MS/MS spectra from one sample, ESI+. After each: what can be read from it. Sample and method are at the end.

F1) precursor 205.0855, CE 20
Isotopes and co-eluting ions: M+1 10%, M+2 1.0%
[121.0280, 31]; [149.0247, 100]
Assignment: Ion formula C12H13O3+; adduct and structure open. Estimated probability 0.99. Retention 78 s.
Possible structures for C12H14O4 [M+H-H2O]+ (probability): Monobutyl phthalate, CCCCOC(=O)c1ccccc1C(=O)O: 42%; something else: 58%
Peaks: 149.0247 = C8H5O3+ (C4H8 lost); 121.0280 = C7H5O2+ (C5H8O lost)

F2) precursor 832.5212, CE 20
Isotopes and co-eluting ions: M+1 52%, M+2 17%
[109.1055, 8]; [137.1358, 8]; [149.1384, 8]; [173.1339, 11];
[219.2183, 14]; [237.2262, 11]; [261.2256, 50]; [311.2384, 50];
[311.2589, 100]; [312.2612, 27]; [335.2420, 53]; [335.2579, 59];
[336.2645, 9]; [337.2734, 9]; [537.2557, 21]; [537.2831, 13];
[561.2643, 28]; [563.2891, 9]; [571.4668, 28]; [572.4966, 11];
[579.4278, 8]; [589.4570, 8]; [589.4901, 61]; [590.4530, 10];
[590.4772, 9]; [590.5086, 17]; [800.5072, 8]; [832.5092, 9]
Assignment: Level 4: C43H78NO12S+. Retention 198 s.
Peaks: 589.4901 = C34H69O5S+; 589.4570 = C40H61O3+; 571.4668 = C37H63O4+; 563.2891 = C27H47O10S+; 337.2734 = C21H37O3+; 311.2589 = C19H35O3+; 261.2256 = C15H33OS+; 173.1339 = C13H17+

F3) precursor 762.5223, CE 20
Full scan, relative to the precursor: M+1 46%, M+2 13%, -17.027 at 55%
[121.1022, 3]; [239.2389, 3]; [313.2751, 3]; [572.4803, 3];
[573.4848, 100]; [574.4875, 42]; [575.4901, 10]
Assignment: Likely formula C40H73O10P ([M+NH4]+, ion C40H77NO10P+). Class: Glycerophospholipids. Estimated probability 0.98. Retention 217 s.

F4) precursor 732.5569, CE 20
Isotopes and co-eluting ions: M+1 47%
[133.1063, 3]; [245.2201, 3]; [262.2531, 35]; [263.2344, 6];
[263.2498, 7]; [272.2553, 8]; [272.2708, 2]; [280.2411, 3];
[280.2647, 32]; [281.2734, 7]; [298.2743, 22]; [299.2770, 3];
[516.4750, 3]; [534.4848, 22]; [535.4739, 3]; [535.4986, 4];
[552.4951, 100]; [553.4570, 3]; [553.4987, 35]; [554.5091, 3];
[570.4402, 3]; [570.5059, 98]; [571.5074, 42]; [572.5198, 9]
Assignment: Likely formula C40H77NO10 ([M+H]+, ion C40H78NO10+). Class: Sphingolipids. Estimated probability 0.97. Retention 220 s.
Peaks: 572.5198 = C34H70NO5+ (C6H8O5 lost); 570.5059 = C34H68NO5+ (C6H10O5 lost); 552.4951 = C34H66NO4+ (C6H12O6 lost); 534.4848 = C34H64NO3+ (C6H14O7 lost); 298.2743 = C18H36NO2+; 280.2647 = C18H34NO+; 272.2553 = C16H34NO2+; 263.2344 = C18H31O+; 262.2531 = C18H32N+

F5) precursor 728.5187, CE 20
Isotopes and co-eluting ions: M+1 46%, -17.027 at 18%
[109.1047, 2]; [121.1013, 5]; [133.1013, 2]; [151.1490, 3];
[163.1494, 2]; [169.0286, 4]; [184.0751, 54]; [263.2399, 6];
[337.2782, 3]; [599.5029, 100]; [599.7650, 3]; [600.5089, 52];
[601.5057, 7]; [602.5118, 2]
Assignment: PC 32:3, C40H74NO8P, [M+H]+; phosphatidylcholine by its class-specific fragments. Retention 233 s.
Peaks: 600.5089 = C35H71NO4P+ (C5H4O4 lost); 599.5029 = C39H67O4+ (CH8NO4P lost); 263.2399 = C18H31O+

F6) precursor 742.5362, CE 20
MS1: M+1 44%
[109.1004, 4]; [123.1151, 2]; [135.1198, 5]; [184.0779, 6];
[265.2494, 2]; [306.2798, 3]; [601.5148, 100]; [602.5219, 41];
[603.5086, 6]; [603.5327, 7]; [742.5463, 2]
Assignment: Ion formula C41H77NO8P+; adduct and structure open. Class: Glycerophospholipids. Estimated probability 1.00. Retention 257 s.
Peaks: 742.5463 = precursor; 603.5086 = C35H72O5P+ (C6H5NO3 lost); 602.5219 = C35H73NO4P+ (C6H4O4 lost); 109.1004 = C8H13+

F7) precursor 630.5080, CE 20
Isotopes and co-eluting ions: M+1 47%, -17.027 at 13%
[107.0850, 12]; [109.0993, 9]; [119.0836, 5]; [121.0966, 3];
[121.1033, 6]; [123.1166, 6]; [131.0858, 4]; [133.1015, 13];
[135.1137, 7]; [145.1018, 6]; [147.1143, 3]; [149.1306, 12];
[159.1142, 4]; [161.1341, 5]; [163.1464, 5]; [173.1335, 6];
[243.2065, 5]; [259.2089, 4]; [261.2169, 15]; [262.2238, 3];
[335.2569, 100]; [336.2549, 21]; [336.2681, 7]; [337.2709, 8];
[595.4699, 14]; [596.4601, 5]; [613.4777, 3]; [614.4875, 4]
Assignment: Ion formula C39H68NO5+; adduct and structure open. Class: Glycerolipids. Estimated probability 0.98. Retention 259 s.
Peaks: 595.4699 = C39H63O4+ (H2O + NH3 lost); 337.2709 = C21H37O3+; 336.2681 = C24H34N+; 336.2549 = C20H34NO3+; 335.2569 = C21H35O3+; 173.1335 = C13H17+; 163.1464 = C12H19+; 161.1341 = C12H17+; 145.1018 = C11H13+; 133.1015 = C10H13+; 123.1166 = C9H15+; 107.0850 = C8H11+

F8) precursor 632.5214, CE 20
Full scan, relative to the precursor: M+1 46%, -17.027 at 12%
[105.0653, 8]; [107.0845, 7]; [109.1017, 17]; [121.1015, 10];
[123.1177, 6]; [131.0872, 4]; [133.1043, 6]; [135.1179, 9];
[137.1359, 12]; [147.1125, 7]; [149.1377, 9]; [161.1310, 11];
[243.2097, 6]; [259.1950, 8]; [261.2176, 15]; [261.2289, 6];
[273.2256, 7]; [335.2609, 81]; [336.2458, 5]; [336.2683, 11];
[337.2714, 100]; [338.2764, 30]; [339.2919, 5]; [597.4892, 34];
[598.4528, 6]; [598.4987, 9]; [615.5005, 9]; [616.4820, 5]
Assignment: Ion formula C39H70NO5+; adduct and structure open. Estimated probability 1.00. Retention 273 s.
Peaks: 615.5005 = C39H67O5+ (NH3 lost); 597.4892 = C39H65O4+ (H2O + NH3 lost); 337.2714 = C21H37O3+; 336.2683 = C24H34N+; 243.2097 = C18H27+; 161.1310 = C12H17+; 135.1179 = C10H15+; 131.0872 = C10H11+; 123.1177 = C9H15+; 109.1017 = C8H13+; 107.0845 = C8H11+

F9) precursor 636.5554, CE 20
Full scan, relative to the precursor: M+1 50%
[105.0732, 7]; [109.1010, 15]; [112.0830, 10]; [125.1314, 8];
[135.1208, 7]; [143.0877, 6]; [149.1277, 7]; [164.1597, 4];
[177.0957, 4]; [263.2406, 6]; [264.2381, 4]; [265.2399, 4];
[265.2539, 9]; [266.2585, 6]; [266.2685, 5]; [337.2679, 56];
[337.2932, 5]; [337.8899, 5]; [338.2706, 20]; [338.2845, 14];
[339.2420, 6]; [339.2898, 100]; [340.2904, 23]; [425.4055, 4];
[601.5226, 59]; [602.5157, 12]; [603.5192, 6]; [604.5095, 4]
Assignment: Likely formula C39H70O5 ([M+NH4]+, ion C39H74NO5+). Class: Glycerolipids. Estimated probability 0.95. Retention 309 s.
Peaks: 602.5157 = C38H68NO4+ (CH6O lost); 601.5226 = C39H69O4+ (H2O + NH3 lost); 339.2898 = C21H39O3+; 338.2845 = C24H36N+; 265.2539 = C18H33O+; 125.1314 = C9H17+; 109.1010 = C8H13+

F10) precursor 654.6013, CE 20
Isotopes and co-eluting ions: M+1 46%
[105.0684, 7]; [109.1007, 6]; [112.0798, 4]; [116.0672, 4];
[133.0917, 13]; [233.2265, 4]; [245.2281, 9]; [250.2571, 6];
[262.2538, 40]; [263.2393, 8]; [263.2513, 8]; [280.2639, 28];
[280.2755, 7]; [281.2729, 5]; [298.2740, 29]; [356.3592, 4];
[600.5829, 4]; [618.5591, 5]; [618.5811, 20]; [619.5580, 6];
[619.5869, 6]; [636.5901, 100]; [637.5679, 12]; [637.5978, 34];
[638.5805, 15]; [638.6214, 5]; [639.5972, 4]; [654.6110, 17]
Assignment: Likely formula C40H79NO5 ([M+H]+, ion C40H80NO5+). Class: Sphingolipids. Estimated probability 0.94. Retention 310 s.
Peaks: 654.6110 = precursor; 636.5901 = C40H78NO4+ (H2O lost); 618.5811 = C40H76NO3+ (2 H2O lost); 298.2740 = C18H36NO2+; 280.2639 = C18H34NO+; 263.2393 = C18H31O+; 262.2538 = C18H32N+; 245.2281 = C18H29+; 109.1007 = C8H13+; 105.0684 = C8H9+

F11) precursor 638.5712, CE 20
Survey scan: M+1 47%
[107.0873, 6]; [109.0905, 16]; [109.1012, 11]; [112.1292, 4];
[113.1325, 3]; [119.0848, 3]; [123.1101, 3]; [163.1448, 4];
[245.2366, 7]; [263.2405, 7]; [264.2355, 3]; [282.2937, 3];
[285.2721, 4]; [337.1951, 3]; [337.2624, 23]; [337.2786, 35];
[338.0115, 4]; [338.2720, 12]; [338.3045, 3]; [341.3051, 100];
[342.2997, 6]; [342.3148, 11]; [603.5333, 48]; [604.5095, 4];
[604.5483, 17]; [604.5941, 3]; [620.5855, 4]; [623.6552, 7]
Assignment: Ion formula C39H76NO5+; adduct and structure open. Class: Glycerolipids. Estimated probability 0.99. Retention 334 s.
Peaks: 603.5333 = C39H71O4+ (H2O + NH3 lost); 342.3148 = C24H40N+; 342.2997 = C20H40NO3+; 341.3051 = C21H41O3+; 338.2720 = C20H36NO3+; 109.1012 = C8H13+; 107.0873 = C8H11+

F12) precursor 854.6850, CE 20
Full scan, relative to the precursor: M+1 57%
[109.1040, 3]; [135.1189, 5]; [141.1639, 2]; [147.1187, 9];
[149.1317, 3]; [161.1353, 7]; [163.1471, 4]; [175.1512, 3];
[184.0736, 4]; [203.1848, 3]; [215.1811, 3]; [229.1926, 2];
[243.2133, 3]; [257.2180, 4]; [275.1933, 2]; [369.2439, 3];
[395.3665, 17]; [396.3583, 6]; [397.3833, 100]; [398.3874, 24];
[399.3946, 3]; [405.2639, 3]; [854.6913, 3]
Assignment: Likely formula C53H88O7 ([M+NH4]+, ion C53H92NO7+). Class: Steroids and steroid derivatives. Estimated probability 0.93. Retention 339 s.
Possible structures for C53H88O7 [M+NH4]+ (probability): CCCCCC=CCC=CCC=CCCCCC(=O)OCC1OC(OC2CCC3(C)C(=CCC4C3CCC3(C)C(C(C)CCC(CC)C(C)C)CCC43)C2)C(O)C(O)C1O (in silico): 15%; something else: 85%
Peaks: 854.6913 = precursor; 397.3833 = C29H49+; 395.3665 = C29H47+

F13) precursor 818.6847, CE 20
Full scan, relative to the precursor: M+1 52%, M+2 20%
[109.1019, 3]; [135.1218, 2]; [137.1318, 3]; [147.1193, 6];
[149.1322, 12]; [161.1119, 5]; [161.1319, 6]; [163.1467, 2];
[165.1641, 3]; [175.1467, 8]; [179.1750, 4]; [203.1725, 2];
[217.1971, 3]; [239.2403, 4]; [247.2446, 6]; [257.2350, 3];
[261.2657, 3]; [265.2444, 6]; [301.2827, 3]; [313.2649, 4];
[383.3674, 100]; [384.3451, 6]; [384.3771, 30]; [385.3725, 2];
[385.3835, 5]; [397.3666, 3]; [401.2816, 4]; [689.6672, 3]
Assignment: Tentative: Glucopyranoside, (3beta,24R)-ergost-5-en-3-yl, 6-hexadecanoate (C50H88O7, [M+NH4]+), CCCCCCCCCCCCCCCC(=O)OCC1OC(OC2CCC3(C)C(=CCC4C3CCC3(C)C(C(C)CCC(C)C(C)C)CCC43)C2)C(O)C(O)C1O, or a close isomer. The spectrum does not place double bonds or branches. Retention 361 s.
Peaks: 401.2816 = C29H37O+; 385.3835 = C28H49+; 383.3674 = C28H47+; 247.2446 = C18H31+; 217.1971 = C16H25+; 175.1467 = C13H19+; 165.1641 = C12H21+; 161.1319 = C12H17+; 149.1322 = C11H17+; 137.1318 = C10H17+; 109.1019 = C8H13+

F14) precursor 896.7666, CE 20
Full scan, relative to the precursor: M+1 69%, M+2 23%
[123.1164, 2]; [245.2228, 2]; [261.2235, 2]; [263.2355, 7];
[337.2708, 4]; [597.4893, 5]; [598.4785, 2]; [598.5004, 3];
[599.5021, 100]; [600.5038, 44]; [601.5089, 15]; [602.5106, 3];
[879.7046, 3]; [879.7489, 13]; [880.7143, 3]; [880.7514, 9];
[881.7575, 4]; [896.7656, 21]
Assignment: Ion formula C57H102NO6+; adduct and structure open. Class: Glycerolipids. Estimated probability 1.00. Retention 478 s.
Peaks: 896.7656 = precursor; 879.7489 = C57H99O6+ (NH3 lost); 599.5021 = C39H67O4+; 597.4893 = C39H65O4+; 337.2708 = C21H37O3+; 263.2355 = C18H31O+

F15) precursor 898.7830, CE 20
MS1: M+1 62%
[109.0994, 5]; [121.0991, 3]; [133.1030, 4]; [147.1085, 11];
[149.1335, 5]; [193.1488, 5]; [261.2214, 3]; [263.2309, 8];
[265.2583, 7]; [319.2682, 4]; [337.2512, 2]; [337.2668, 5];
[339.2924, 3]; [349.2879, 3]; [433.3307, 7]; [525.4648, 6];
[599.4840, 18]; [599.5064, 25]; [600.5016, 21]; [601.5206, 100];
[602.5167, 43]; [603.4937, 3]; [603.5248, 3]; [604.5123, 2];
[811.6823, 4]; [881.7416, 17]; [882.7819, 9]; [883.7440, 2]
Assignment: Ion formula C57H104NO6+; adduct and structure open. Class: Glycerolipids. Estimated probability 0.99. Retention 496 s.
Peaks: 811.6823 = C52H91O6+ (C5H13N lost); 602.5167 = C38H68NO4+; 601.5206 = C39H69O4+; 600.5016 = C38H66NO4+; 599.5064 = C39H67O4+; 525.4648 = C36H61O2+; 433.3307 = C27H45O4+; 149.1335 = C11H17+; 109.0994 = C8H13+

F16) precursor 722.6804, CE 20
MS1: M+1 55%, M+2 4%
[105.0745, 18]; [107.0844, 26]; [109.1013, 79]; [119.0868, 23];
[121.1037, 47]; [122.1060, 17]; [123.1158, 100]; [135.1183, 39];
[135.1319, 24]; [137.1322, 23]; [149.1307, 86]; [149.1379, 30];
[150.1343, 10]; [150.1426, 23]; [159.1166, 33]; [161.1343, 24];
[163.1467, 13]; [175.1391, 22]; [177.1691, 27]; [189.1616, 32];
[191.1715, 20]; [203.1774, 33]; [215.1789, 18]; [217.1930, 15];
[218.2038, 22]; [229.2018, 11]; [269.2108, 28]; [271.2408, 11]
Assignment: Ion formula C49H88NO2+; adduct and structure open. Estimated probability 0.92. Retention 499 s.
Peaks: 271.2408 = C20H31+; 217.1930 = C16H25+; 215.1789 = C16H23+; 203.1774 = C15H23+; 163.1467 = C12H19+; 161.1343 = C12H17+; 159.1166 = C12H15+; 149.1307 = C11H17+; 137.1322 = C10H17+; 135.1183 = C10H15+; 123.1158 = C9H15+; 119.0868 = C9H11+; 109.1013 = C8H13+; 107.0844 = C8H11+

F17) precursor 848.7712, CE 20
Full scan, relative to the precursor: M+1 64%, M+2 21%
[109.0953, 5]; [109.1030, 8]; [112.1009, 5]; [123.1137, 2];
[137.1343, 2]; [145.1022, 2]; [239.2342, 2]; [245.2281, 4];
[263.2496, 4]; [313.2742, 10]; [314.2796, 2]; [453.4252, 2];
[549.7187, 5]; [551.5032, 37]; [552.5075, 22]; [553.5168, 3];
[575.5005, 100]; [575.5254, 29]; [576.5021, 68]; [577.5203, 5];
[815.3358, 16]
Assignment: Ion formula C53H102NO6+; adduct and structure open. Class: Glycerolipids. Estimated probability 0.99. Retention 510 s.
Peaks: 577.5203 = C37H69O4+; 576.5021 = C36H66NO4+; 575.5254 = C34H71O6+; 575.5005 = C37H67O4+; 551.5032 = C35H67O4+; 313.2742 = C19H37O3+; 245.2281 = C18H29+; 109.1030 = C8H13+

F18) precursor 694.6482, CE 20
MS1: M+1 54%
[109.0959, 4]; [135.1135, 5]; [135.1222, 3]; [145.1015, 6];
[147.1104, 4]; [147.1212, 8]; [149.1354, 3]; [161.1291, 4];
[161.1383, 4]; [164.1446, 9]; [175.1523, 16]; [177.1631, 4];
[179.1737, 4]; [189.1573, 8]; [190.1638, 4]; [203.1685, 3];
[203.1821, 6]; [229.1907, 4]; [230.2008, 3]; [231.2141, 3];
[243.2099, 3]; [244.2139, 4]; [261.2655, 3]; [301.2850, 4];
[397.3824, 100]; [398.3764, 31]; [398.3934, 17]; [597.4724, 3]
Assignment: Ion formula C47H84NO2+; adduct and structure open. Class: Steroids and steroid derivatives. Estimated probability 0.98. Retention 563 s.
Peaks: 398.3764 = C28H48N+; 397.3824 = C29H49+; 177.1631 = C13H21+; 164.1446 = C11H18N+; 145.1015 = C11H13+

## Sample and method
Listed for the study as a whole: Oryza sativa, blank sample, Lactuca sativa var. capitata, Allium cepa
Instrument: Waters Xevo G2 Q-Tof
Sample: organism: Lactuca sativa var. capitata; tissue: leaf, stem; growth med: soil (promix and vermiculite)
Data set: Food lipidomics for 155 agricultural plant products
